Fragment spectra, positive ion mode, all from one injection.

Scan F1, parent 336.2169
81.071(42) [C6H9+] 85.065(54) [C5H9O+] 86.097(37) 91.055(303) [C7H7+] 95.050(31) 98.060(64) [C5H8NO+] 99.045(35) 105.070(116) [C8H9+] 117.070(67) [C9H9+] 120.081(120) [C8H10N+] 129.070(66) [C10H9+] 132.081(44) [C9H10N+] 133.065(80) [C9H9O+] 141.070(49) [C11H9+ (C8H21NO4 lost)] 150.091(198) [C9H12NO+ (C10H18O3 lost)] 160.112(30) 162.128(80) [C11H16N+ (C8H14O4 lost)] 167.086(45) [C13H11+ (C6H19NO4 lost)] 169.101(98) [C13H13+ (C6H17NO4 lost)] 183.117(82) [C14H15+ (C5H15NO4 lost)] 190.123(55) [C12H16NO+ (C7H14O3 lost)] 193.101(64) 200.143(68) [C14H18N+ (C5H12O4 lost)] 210.128(81) 211.112(135) 228.138(440) 229.122(76) 246.149(31) 260.164(427) [C16H22NO2+ (C3H8O2 lost)] 278.175(1000) [C16H24NO3+ (C3H6O lost)] 300.196(42) [C19H26NO2+ (2 H2O lost)] 318.207(238) [C19H28NO3+ (H2O lost)] 336.217(882) [C19H30NO4+ precursor]
Annotation: C19H30NO4+; most likely C19H29NO4 as [M+H]+. No structure assigned. (p = 0.93). RT 391 s.

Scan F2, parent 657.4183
86.097(1000) [C5H12N+] 102.055(59) [C4H8NO2+] 116.071(40) [C5H10NO2+] 143.118(86) [C7H15N2O+] 146.118(280) [C7H16NO2+] 159.076(56) [C6H11N2O3+] 171.113(37) 183.113(175) [C9H15N2O2+] 185.130(31) 185.165(565) [C10H21N2O+] 187.071(103) [C7H11N2O4+] 203.139(171) [C9H19N2O3+] 213.160(508) [C11H21N2O2+] 215.139(194) [C10H19N2O3+] 243.134(225) [C11H19N2O4+] 265.118(51) [C13H17N2O4+] 300.155(191) [C13H22N3O5+] 314.171(88) [C14H24N3O5+] 326.244(64) [C17H32N3O3+] 332.182(101) [C14H26N3O6+] 342.202(52) 399.224(70) [C18H31N4O6+] 413.239(41) [C19H33N4O6+] 427.252(44) [C15H35N6O8+] 445.266(57) [C20H37N4O7+] 455.287(43) [C22H39N4O6+]
Annotation: C31H57N6O9+; most likely C31H56N6O9 as [M+H]+. No structure assigned. (p = 0.93). RT 392 s.

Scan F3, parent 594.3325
86.097(1000) [C5H12N+] 104.053(157) [C4H10NS+] 113.071(143) [C5H9N2O+] 116.071(41) [C5H10NO2+] 120.081(411) [C8H10N+] 130.086(62) [C6H12NO2+] 161.074(76) [C6H13N2OS+] 171.113(33) 180.102(725) [C10H14NO2+] 189.069(41) 199.181(551) [C11H23N2O+] 227.175(236) [C12H23N2O2+] 233.165(57) [C14H21N2O+] 237.196(45) [C14H25N2O+] 265.191(43) [C15H25N2O2+] 284.197(494) [C14H26N3O3+] 302.153(39) 311.142(63) [C15H23N2O3S+] 339.239(152) [C17H31N4O3+] 368.165(35) 387.243(63) 415.237(43) [C19H35N4O4S+ (C10H13NO2 lost)]
Annotation: C29H48N5O6S+; most likely C29H47N5O6S as [M+H]+. No structure assigned. (p = 1.00). RT 393 s.

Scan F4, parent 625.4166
86.097(284) [C5H12N+] 88.076(54) [C4H10NO+] 98.061(40) 100.113(86) [C6H14N+] 116.071(39) 120.081(46) [C8H10N+] 132.102(42) [C6H14NO2+] 170.118(66) [C9H16NO2+] 182.154(50) [C11H20NO+] 183.149(33) 210.113(1000) [C11H16NO3+] 211.144(36) 249.160(66) [C14H21N2O2+] 267.170(84) [C14H23N2O3+] 285.181(70) [C14H25N2O4+] 359.254(49) [C18H35N2O5+] 607.407(114) [C32H55N4O7+ (H2O lost)] 625.422(128) [C32H57N4O8+ precursor]
Annotation: C32H57N4O8+; most likely C32H56N4O8 as [M+H]+. No structure assigned. (p = 0.81). RT 394 s.

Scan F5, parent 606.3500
84.045(190) [C4H6NO+] 86.097(302) [C5H12N+] 116.071(1000) [C5H10NO2+] 120.081(231) [C8H10N+] 143.118(217) [C7H15N2O+] 171.113(118) [C8H15N2O2+] 176.092(32) 180.102(225) [C10H14NO2+] 183.113(32) 197.129(49) [C10H17N2O2+] 211.144(128) [C11H19N2O2+] 215.139(63) [C10H19N2O3+] 229.155(203) [C11H21N2O3+] 233.165(36) 239.139(72) [C12H19N2O3+] 243.134(79) [C11H19N2O4+] 257.150(96) [C12H21N2O4+] 269.150(40) 293.186(72) [C16H25N2O3+] 314.171(487) [C14H24N3O5+] 399.260(43) [C19H35N4O5+] 427.255(34)
Annotation: C30H48N5O8+; most likely C30H47N5O8 as [M+H]+. No structure assigned. Class: Polypeptides. (p = 0.97). RT 394 s.

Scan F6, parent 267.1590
81.071(290) [C6H9+ (C9H14O4 lost)] 87.045(322) [C4H7O2+ (C11H16O2 lost)] 91.055(292) [C7H7+ (C8H16O4 lost)] 93.070(338) [C7H9+ (C8H14O4 lost)] 95.050(288) [C6H7O+ (C9H16O3 lost)] 95.086(281) [C7H11+ (C8H12O4 lost)] 105.070(352) [C8H9+ (C7H14O4 lost)] 107.086(349) [C8H11+ (C7H12O4 lost)] 109.065(292) [C7H9O+ (C8H14O3 lost)] 109.102(442) [C8H13+ (C7H10O4 lost)] 119.086(546) [C9H11+ (C6H12O4 lost)] 121.101(396) [C9H13+ (C6H10O4 lost)] 123.081(272) [C8H11O+ (C7H12O3 lost)] 129.070(263) [C10H9+ (C5H14O4 lost)] 133.101(351) [C10H13+ (C5H10O4 lost)] 143.086(245) [C11H11+ (C4H12O4 lost)] 145.101(301) [C11H13+ (C4H10O4 lost)] 147.080(448) [C10H11O+ (C5H12O3 lost)] 147.117(297) [C11H15+ (C4H8O4 lost)] 151.075(322) [C9H11O2+ (C6H12O2 lost)] 161.096(364) [C11H13O+ (C4H10O3 lost)] 163.112(351) [C11H15O+ (C4H8O3 lost)] 165.091(307) [C10H13O2+ (C5H10O2 lost)] 171.117(277) [C13H15+ (C2H8O4 lost)] 175.075(341) 175.112(290) [C12H15O+ (C3H8O3 lost)] 189.091(292) [C12H13O2+ (C3H10O2 lost)] 189.127(439) [C13H17O+ (C2H6O3 lost)] 193.086(318) [C11H13O3+ (C4H10O lost)] 203.143(383) [C14H19O+ (CH2O2 + H2O lost)] 207.101(349) [C12H15O3+ (C3H8O lost)] 207.137(239) [C13H19O2+ (C2H4O2 lost)] 213.127(271) [C15H17O+ (3 H2O lost)] 231.138(441) [C15H19O2+ (2 H2O lost)] 249.148(1000) [C15H21O3+ (H2O lost)] 267.159(862) [C15H23O4+ precursor]
Annotation: Composition C15H23O4+; not identified further. (p = 1.00). RT 396 s.

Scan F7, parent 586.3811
84.045(131) [C4H6NO+] 86.097(917) [C5H12N+] 102.055(123) [C4H8NO2+] 104.107(78) [C5H14NO+] 116.071(479) [C5H10NO2+] 120.081(59) [C8H10N+] 130.086(48) [C6H12NO2+] 146.118(404) [C7H16NO2+] 157.134(117) [C8H17N2O+] 169.097(101) [C8H13N2O2+] 170.118(70) [C9H16NO2+] 171.149(718) [C9H19N2O+] 176.092(53) [C7H14NO4+] 183.113(58) [C9H15N2O2+] 185.129(81) [C9H17N2O2+] 185.165(122) [C10H21N2O+] 187.108(59) [C8H15N2O3+] 197.129(71) [C10H17N2O2+] 199.144(707) [C10H19N2O2+] 199.180(50) [C11H23N2O+] 201.123(237) [C9H17N2O3+] 211.144(103) [C11H19N2O2+] 213.160(116) [C11H21N2O2+] 215.103(70) [C9H15N2O4+] 215.139(693) [C10H19N2O3+] 229.119(317) [C10H17N2O4+] 229.154(188) [C11H21N2O3+] 243.134(298) [C11H19N2O4+] 243.170(66) [C12H23N2O3+] 257.149(133) [C12H21N2O4+] 259.202(155) [C13H27N2O3+] 283.165(72) [C14H23N2O4+] 328.186(1000) [C15H26N3O5+] 342.203(183) [C16H28N3O5+] 413.276(166) [C20H37N4O5+ (C8H15NO3 lost)] 441.271(110) [C21H37N4O6+ (C7H15NO2 lost)]
Annotation: C28H52N5O8+; most likely C28H51N5O8 as [M+H]+. No structure assigned. (p = 0.97). RT 397 s.

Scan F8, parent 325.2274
84.081(157) [C5H10N+] 86.097(1000) [C5H12N+] 91.055(618) [C7H7+ benzyl/tropylium] 233.165(447) [C14H21N2O+ (C7H8 lost)] 325.227(443) [C21H29N2O+ precursor]
Annotation: [M]+ of Denatonium (C21H29N2O); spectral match. CC[N+](CC)(CC(=O)Nc1c(C)cccc1C)Cc1ccccc1. RT 399 s.

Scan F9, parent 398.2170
81.070(51) [C6H9+] 83.086(48) [C6H11+] 86.097(84) 91.055(51) [C7H7+] 93.070(54) [C7H9+] 95.050(54) [C6H7O+] 105.070(65) [C8H9+] 107.086(62) [C8H11+] 109.065(81) [C7H9O+] 119.086(61) [C9H11+] 120.081(119) 121.065(60) [C8H9O+] 123.081(58) [C8H11O+] 125.060(60) [C7H9O2+] 135.081(48) [C9H11O+] 136.061(53) 149.060(66) [C9H9O2+] 149.096(51) [C10H13O+] 151.076(53) [C9H11O2+] 163.112(53) [C11H15O+] 180.102(94) [C10H14NO2+] 181.122(145) [C11H17O2+] 182.126(152) 191.070(148) [C11H11O3+] 219.101(49) [C13H15O3+ (C7H17NO4 lost)] 233.117(50) [C14H17O3+ (C6H15NO4 lost)] 245.117(62) 259.132(67) 261.112(53) 261.148(97) [C16H21O3+ (C4H11NO4 lost)] 285.148(81) [C18H21O3+ (C2H11NO4 lost)] 287.128(198) [C17H19O4+ (C3H13NO3 lost)] 303.159(731) [C18H23O4+ (C2H9NO3 lost)] 317.175(48) [C19H25O4+ (CH7NO3 lost)] 345.170(861) [C20H25O5+ (2 H2O + NH3 lost)] 363.180(1000) [C20H27O6+ (H2O + NH3 lost)]
Annotation: C20H32NO7+; most likely C20H28O7 as [M+NH4]+. No structure assigned. (p = 0.96). RT 400 s.

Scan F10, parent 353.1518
98.061(80) [C5H8NO+] 104.053(170) [C4H10NS+] 120.081(1000) [C8H10N+] 121.065(67) [C8H9O+] 131.049(31) 146.063(103) [C6H12NOS+] 163.075(55) [C10H11O2+ (C7H14N2O2S lost)] 180.102(705) [C10H14NO2+ (C7H11NO2S lost)] 353.156(37) [C17H25N2O4S+ precursor]
Annotation: C17H25N2O4S+; most likely C17H24N2O4S as [M+H]+. No structure assigned. (p = 0.94). RT 401 s.
Candidates for C17H24N2O4S [M+H]+, with the chance of each: COC(=O)C(Cc1ccccc1)NC(=O)C(CCSC)NC(C)=O (in silico): 23%; something else: 77%

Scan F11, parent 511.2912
84.045(34) 84.081(36) 86.097(396) [C5H12N+] 93.070(35) 109.065(35) 116.071(41) [C5H10NO2+] 120.081(1000) [C8H10N+] 121.065(30) 180.102(635) [C10H14NO2+] 191.118(47) [C11H15N2O+] 233.165(635) [C14H21N2O+] 245.113(44) 251.139(343) [C13H19N2O3+] 259.129(93) [C11H19N2O5+] 261.160(394) [C15H21N2O2+] 332.197(94) [C18H26N3O3+ (C10H13NO2 lost)]
Annotation: C28H39N4O5+; most likely C28H38N4O5 as [M+H]+. No structure assigned. Class: Polypeptides. (p = 1.00). RT 401 s.

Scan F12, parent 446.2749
86.097(229) 93.070(119) [C7H9+] 95.050(275) [C6H7O+] 105.070(117) [C8H9+] 109.065(155) [C7H9O+] 109.102(194) [C8H13+] 115.076(208) [C6H11O2+] 120.081(143) 121.065(110) [C8H9O+] 125.060(170) [C7H9O2+] 133.101(109) [C10H13+] 135.081(115) [C9H11O+] 137.060(166) [C8H9O2+] 143.070(383) [C7H11O3+] 149.060(206) [C9H9O2+] 163.075(151) [C10H11O2+] 163.112(367) [C11H15O+] 181.122(852) [C11H17O2+] 191.070(244) [C11H11O3+] 195.102(115) [C11H15O3+] 217.122(121) [C14H17O2+] 245.117(190) [C15H17O3+] 273.112(209) 273.185(110) 283.169(188) [C19H23O2+ (C3H17NO6 lost)] 287.164(190) 301.179(411) [C19H25O3+ (C3H15NO5 lost)] 311.164(221) 319.190(453) [C19H27O4+ (C3H13NO4 lost)] 329.175(827) [C20H25O4+ (C2H15NO4 lost)] 333.206(124) [C20H29O4+ (C2H11NO4 lost)] 343.191(110) [C21H27O4+ (CH13NO4 lost)] 347.185(481) [C20H27O5+ (C2H13NO3 lost)] 351.217(368) [C20H31O5+ (C2H9NO3 lost)] 361.201(1000) [C21H29O5+ (CH11NO3 lost)] 379.212(339) [C21H31O6+ (CH9NO2 lost)]
Annotation: Composition C22H40NO8+; not identified further. (p = 0.93). RT 402 s.

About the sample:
Source given for the study: environmental samples
MS platform: Q Exactive
Method: positive mode
Material: seawater dissolved organic matter
Extract: PPL solid-phase extraction
Title: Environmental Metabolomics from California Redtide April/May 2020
